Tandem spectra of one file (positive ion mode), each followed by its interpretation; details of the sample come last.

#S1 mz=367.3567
55.055,"42" (C4H7+)
57.071,"100" (C4H9+)
67.055,"26" (C5H7+)
69.070,"70" (C5H9+)
71.086,"69" (C5H11+)
81.070,"52" (C6H9+)
83.086,"44" (C6H11+)
85.102,"43" (C6H13+)
93.070,"29" (C7H9+)
95.086,"36" (C7H11+)
97.101,"35" (C7H13+)
121.102,"28" (C9H13+)
135.117,"31" (C10H15+)
149.132,"27" (C11H17+)
-> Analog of FA 18:1; mass difference +84.0939, +C6H12. (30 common, 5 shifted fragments) Ion C24H47O2+, neutral C24H46O2. Likely change: C6H12 more (longer chain). Elutes at 9.0 min.

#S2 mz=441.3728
57.071,"8" (C4H9+)
69.071,"10" (C5H9+)
81.070,"19" (C6H9+)
93.070,"12" (C7H9+)
95.086,"20" (C7H11+)
105.070,"7" (C8H9+)
107.086,"17" (C8H11+)
109.102,"17" (C8H13+)
119.086,"11" (C9H11+)
121.101,"18" (C9H13+)
123.117,"11" (C9H15+)
149.096,"21" (C10H13O+)
423.363,"9" (C30H47O+ loss of H2O)
441.372,"100" (C30H49O2+ precursor)
-> C30H49O2+; most likely C30H48O2 as [M+H]+. No structure assigned. Likely class: Prenol lipids. Elutes at 8.9 min.
Possible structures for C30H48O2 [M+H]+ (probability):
  allobetulone, CC1(C)CCC23CCC4(C)C(CCC5C6(C)CCC(=O)C(C)(C)C6CCC54C)C2C1OC3 0.08
  Canophyllal, CC1C(=O)CCC2C1(C)CCC1C2(C)CCC2(C)C3CC(C)(C)CCC3(C=O)CCC12C 0.06
  other 0.86

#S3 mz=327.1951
57.071,"2" (C4H9+ (piece *CCCC))
81.034,"2" (C5H5O+)
95.049,"2" (C6H7O+)
105.034,"32" (C7H5O+ benzoyl)
137.023,"100" (C7H5O3+)
215.070,"31" (C13H11O3+ (piece *Oc1ccc(C(=O)c2ccccc2)c(O)c1))
249.148,"2" (C15H21O3+ loss of C6H6)
327.195,"72" (C21H27O3+ precursor)
-> Putatively Octabenzone (C21H26O3, [M+H]+): CCCCCCCCOc1ccc(C(=O)c2ccccc2)c(O)c1. Compound class: Benzenoids / Benzene and substituted derivatives. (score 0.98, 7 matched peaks). Elutes at 8.6 min.

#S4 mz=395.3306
55.055,"15" (C4H7+)
57.071,"24" (C4H9+)
67.055,"11" (C5H7+)
69.070,"100" (C5H9+)
81.070,"20" (C6H9+)
83.086,"39" (C6H11+)
95.086,"16" (C7H11+)
105.070,"9" (C8H9+)
107.086,"15" (C8H11+)
109.101,"13" (C8H13+)
125.133,"14" (C9H17+)
159.117,"12" (C12H15+)
251.179,"12"
377.318,"15"
-> C28H43O+; most likely C28H42O as [M+H]+. No structure assigned. Likely class: Steroids and steroid derivatives. Elutes at 8.9 min.
Possible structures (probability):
  CC(C)C(C)C=CC(C)C1CC=C2C3=C(CCC21C)C1(C)CCC(O)CC1=CC3 as [M+H]+ 0.34
  Cerevisterol, CC(C)C(C)C=CC(C)C1CCC2C3=CC(O)C4(O)CC(O)CCC4(C)C3CCC21C as [M+H-2H2O]+ 0.14
  other 0.52

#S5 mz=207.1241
73.065,"21" (C4H9O+)
83.061,"42" (C4H7N2+)
115.964,"92"
116.972,"20"
124.087,"58" (C6H10N3+ loss of C4H5NO)
133.974,"18"
148.087,"56" (C8H10N3+ loss of C2H5NO)
149.071,"8" (C8H9N2O+ loss of C2H6N2)
156.990,"27"
165.113,"100" (C8H13N4+ loss of C2H2O)
166.097,"22" (C8H12N3O+ loss of C2H3N)
184.000,"7"
190.098,"11" (C10H12N3O+ loss of NH3)
207.124,"63" (C10H15N4O+ precursor)
-> Ion formula C10H15N4O+; adduct and structure open. Elutes at 9.0 min.

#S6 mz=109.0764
65.039,"1" (C5H5+ loss of CH4N2)
67.055,"4" (C5H7+ loss of CH2N2)
68.050,"11" (C4H6N+ loss of C2H3N)
74.998,"1"
81.045,"1" (C4H5N2+ loss of C2H4)
81.070,"1"
82.065,"3" (C5H8N+ loss of HCN)
86.007,"1"
92.050,"2" (C6H6N+ loss of NH3)
98.014,"8"
109.076,"100" (C6H9N2+ precursor)
-> Ion formula C6H9N2+; adduct and structure open. Elutes at 9.1 min.

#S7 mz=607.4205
89.039,"6" (C7H5+)
117.034,"19" (C8H5O+)
135.044,"3"
145.028,"47" (C9H5O2+)
149.060,"8" (C9H9O2+)
177.055,"100" (C10H9O3+)
186.055,"6"
589.411,"3"
-> Ion formula C35H59O8+; adduct and structure open. Likely class: Cinnamic acids and derivatives. Elutes at 8.8 min.

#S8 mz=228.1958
55.055,"33" (C4H7+)
67.055,"58" (C5H7+)
69.070,"23" (C5H9+)
81.070,"59" (C6H9+)
83.086,"32" (C6H11+)
93.070,"11" (C7H9+)
95.086,"100" (C7H11+)
97.102,"19" (C7H13+)
109.101,"55" (C8H13+)
119.086,"10" (C9H11+)
133.101,"11" (C10H13+ loss of C3H13NO2)
175.148,"47" (C13H19+ loss of 2 H2O + NH3)
193.159,"26" (C13H21O+ loss of H2O + NH3)
228.197,"18" (C13H26NO2+ precursor)
-> Ion formula C13H26NO2+; adduct and structure open. Elutes at 8.3 min.

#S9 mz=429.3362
55.055,"13" (C4H7+)
57.071,"22" (C4H9+)
67.055,"14" (C5H7+)
69.070,"100" (C5H9+)
81.070,"44" (C6H9+)
83.086,"37" (C6H11+)
95.086,"21" (C7H11+)
105.070,"12" (C8H9+)
107.086,"18" (C8H11+)
109.101,"13" (C8H13+)
177.127,"13"
393.315,"15" (C28H41O+ loss of 2 H2O)
411.325,"32" (C28H43O2+ loss of H2O)
429.334,"54" (C28H45O3+ precursor)
-> Level 2: Ergosterol peroxide | C28H44O3 | [M+H]+ | CC(C)C(C)C=CC(C)C1CCC2C1(C)CCC1C23C=CC2(CC(O)CCC12C)OO3 Isomers are not excluded. Compound class: Lipids and lipid-like molecules / Steroids and steroid derivatives. Elutes at 8.8 min.

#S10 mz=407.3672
69.070,"30" (C5H9+)
81.070,"37" (C6H9+)
95.086,"69" (C7H11+)
105.070,"25" (C8H9+)
107.086,"22" (C8H11+)
109.101,"39" (C8H13+)
119.085,"28" (C9H11+)
123.117,"30" (C9H15+)
137.133,"24" (C10H17+)
145.101,"22" (C11H13+)
185.132,"33" (C14H17+)
215.179,"25" (C16H23+)
295.150,"38"
407.369,"100" (C30H47+ precursor)
-> Ion formula C30H47+; adduct and structure open. Elutes at 8.6 min.

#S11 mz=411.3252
57.071,"25" (C4H9+)
69.071,"100" (C5H9+)
81.070,"60" (C6H9+)
83.086,"45" (C6H11+)
93.070,"45" (C7H9+)
95.086,"41" (C7H11+)
105.070,"36" (C8H9+)
107.086,"36" (C8H11+)
119.085,"32" (C9H11+)
133.101,"32" (C10H13+)
145.101,"33" (C11H13+)
199.148,"14" (C15H19+)
393.314,"25"
411.324,"71" (C28H43O2+ precursor)
-> Ion formula C28H43O2+; adduct and structure open. Likely class: Steroids and steroid derivatives. Elutes at 8.1 min.

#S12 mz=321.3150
55.055,"39" (C4H7+)
57.071,"20" (C4H9+)
67.055,"30" (C5H7+)
69.070,"56" (C5H9+)
81.070,"44" (C6H9+)
83.086,"40" (C6H11+)
93.070,"14" (C7H9+)
95.086,"47" (C7H11+)
97.101,"33" (C7H13+)
107.086,"15" (C8H11+)
109.101,"25" (C8H13+)
121.101,"15" (C9H13+)
303.304,"30" (C22H39+ loss of H2O)
321.314,"100" (C22H41O+ precursor)
-> Ion formula C22H41O+; adduct and structure open. Likely class: Fatty Acyls. Elutes at 8.3 min.

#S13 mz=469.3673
81.070,"28" (C6H9+)
93.070,"29" (C7H9+)
95.086,"35" (C7H11+)
107.086,"57" (C8H11+)
109.101,"38" (C8H13+)
119.086,"25" (C9H11+)
121.101,"35" (C9H13+)
133.101,"26" (C10H13+)
135.117,"57" (C10H15+)
161.132,"17" (C12H17+)
409.309,"19" (C28H41O2+ loss of C3H8O)
419.329,"23"
437.342,"72" (C30H45O2+ loss of CH4O)
469.370,"100" (C31H49O3+ precursor)
-> Ion formula C31H49O3+; adduct and structure open. Elutes at 8.7 min.

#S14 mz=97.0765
55.055,"1" (C4H7+ loss of CH2N2)
56.050,"11" (C3H6N+ loss of C2H3N)
69.045,"3" (C3H5N2+ loss of C2H4)
70.066,"3" (C4H8N+ loss of HCN)
97.076,"100" (C5H9N2+ precursor)
-> Ion formula C5H9N2+; adduct and structure open. Likely class: Azoles. Elutes at 8.4 min.

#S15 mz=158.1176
56.050,"24" (C3H6N+)
57.071,"5" (C4H9+)
69.070,"21" (C5H9+ loss of C3H7NO2)
70.066,"16" (C4H8N+ loss of C4H8O2)
84.081,"4" (C5H10N+ loss of C3H6O2)
86.097,"43" (C5H12N+ loss of C3H4O2)
95.086,"4"
102.055,"19" (C4H8NO2+ loss of C4H8)
102.092,"27" (C5H12NO+ loss of C3H4O)
112.076,"21" (C6H10NO+ loss of C2H6O)
112.112,"100" (C7H14N+ loss of CH2O2)
130.123,"6" (C7H16NO+ loss of CO)
140.070,"3"
158.117,"35" (C8H16NO2+ precursor)
-> C8H16NO2+; most likely C8H15NO2 as [M+H]+. No structure assigned. Elutes at 8.1 min.
Possible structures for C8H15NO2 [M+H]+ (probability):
  2-(ethenylamino)-4-methylpentanoic acid, C=CNC(CC(C)C)C(=O)O 0.13
  2-methyl-4-(2-methylpropyl)-1,3-oxazolidin-5-one, CC(C)CC1NC(C)OC1=O 0.04
  other 0.83

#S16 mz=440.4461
57.071,"21" (C4H9+)
62.061,"5" (C2H8NO+)
67.055,"2"
69.070,"2" (C5H9+)
71.086,"13" (C5H11+)
81.070,"4" (C6H9+)
85.102,"6" (C6H13+)
95.086,"10" (C7H11+)
109.101,"2" (C8H13+)
226.253,"45" (C15H32N+)
241.216,"48" (C15H29O2+)
244.263,"13" (C15H34NO+)
422.350,"6"
440.445,"100" (C28H58NO2+ precursor)
-> C28H58NO2+; most likely C28H57NO2 as [M+H]+. No structure assigned. Likely class: Fatty Acyls. Elutes at 9.0 min.

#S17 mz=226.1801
55.055,"38" (C4H7+)
67.055,"67" (C5H7+)
79.055,"34" (C6H7+)
81.070,"99" (C6H9+)
91.055,"34" (C7H7+)
93.070,"47" (C7H9+)
95.086,"100" (C7H11+)
107.086,"60" (C8H11+)
116.972,"45"
121.101,"34" (C9H13+)
131.086,"49" (C10H11+ loss of C3H13NO2)
161.970,"37"
173.132,"78" (C13H17+ loss of 2 H2O + NH3)
226.180,"71" (C13H24NO2+ precursor)
-> Ion formula C13H24NO2+; adduct and structure open. Elutes at 8.3 min.

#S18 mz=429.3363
57.071,"19" (C4H9+)
69.070,"100" (C5H9+)
81.070,"24" (C6H9+)
83.086,"36" (C6H11+)
93.070,"14" (C7H9+)
95.086,"16" (C7H11+)
105.070,"16" (C8H9+)
107.086,"16" (C8H11+)
125.133,"14" (C9H17+ (piece *C(C)C=CC(C)C(C)C))
133.101,"14" (C10H13+)
145.101,"16" (C11H13+)
159.117,"12" (C12H15+)
393.314,"14" (C28H41O+ loss of 2 H2O)
411.326,"26" (C28H43O2+ loss of H2O)
-> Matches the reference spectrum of Ergosterol peroxide. Formula C28H44O3, ion [M+H]+, structure CC(C)C(C)C=CC(C)C1CCC2C1(C)CCC1C23C=CC2(CC(O)CCC12C)OO3. Compound class: Lipids and lipid-like molecules / Steroids and steroid derivatives. Elutes at 8.1 min.

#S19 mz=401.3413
67.055,"6" (C5H7+)
69.071,"10" (C5H9+)
81.070,"23" (C6H9+)
93.070,"7" (C7H9+)
95.086,"21" (C7H11+)
97.102,"5" (C7H13+)
107.086,"5" (C8H11+)
109.101,"9" (C8H13+)
121.101,"5" (C9H13+)
157.101,"6" (C12H13+)
159.117,"6" (C12H15+)
175.111,"8" (C12H15O+)
383.329,"6"
401.341,"100" (C27H45O2+ precursor)
-> C27H45O2+; most likely C27H44O2 as [M+H]+. No structure assigned. Likely class: Steroids and steroid derivatives. Elutes at 8.9 min.
Possible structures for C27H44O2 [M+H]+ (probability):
  7-Oxocholesterol, CC(C)CCCC(C)C1CCC2C3C(=O)C=C4CC(O)CCC4(C)C3CCC12C 0.30
  7-Dehydrocholesterol 5,6-oxide, CC(C)CCCC(C)C1CCC2C3=CC4OC45CC(O)CCC5(C)C3CCC21C 0.08
  C=C1CC(O)C(O)CC1=CC=C1CCCC2(C)C1CCC2C(C)CCCC(C)C 0.06
  alfacalcidol, C=C1C(=CC=C2CCCC3(C)C2CCC3C(C)CCCC(C)C)CC(O)CC1O 0.06
  CC(C)CCCC(C)C1CCC2C3CC(=O)C4C(=O)CCCC4(C)C3CCC12C 0.04
  other 0.46

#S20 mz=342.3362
57.071,"7" (C4H9+)
58.066,"94" (C3H8N+)
69.070,"5" (C5H9+)
71.086,"8" (C5H11+)
76.076,"100" (C3H10NO+)
95.086,"7" (C7H11+)
119.952,"4"
121.151,"5"
324.325,"23"
342.336,"30" (C21H44NO2+ precursor)
-> C21H44NO2+; most likely C21H43NO2 as [M+H]+. No structure assigned. Likely class: Fatty Acyls. Elutes at 8.3 min.
Possible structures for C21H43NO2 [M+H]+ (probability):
  N-(2-hydroxypropyl)octadecanamide, CCCCCCCCCCCCCCCCCC(=O)NCC(C)O 0.48
  other 0.52

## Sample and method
MS platform: Q Exactive Plus
Preparation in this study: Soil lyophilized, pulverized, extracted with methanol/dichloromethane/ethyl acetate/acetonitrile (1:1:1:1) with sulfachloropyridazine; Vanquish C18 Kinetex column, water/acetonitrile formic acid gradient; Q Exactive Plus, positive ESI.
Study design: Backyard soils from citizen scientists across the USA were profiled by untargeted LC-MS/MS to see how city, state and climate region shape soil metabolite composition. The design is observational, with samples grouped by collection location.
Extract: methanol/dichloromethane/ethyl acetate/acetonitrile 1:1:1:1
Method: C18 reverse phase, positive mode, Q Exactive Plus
Setting: city: Limerick
Material: backyard soil
State: PA
Study: Universtiy of Oklahoma USA soils 2019
Keywords: soil, citizen science
MassIVE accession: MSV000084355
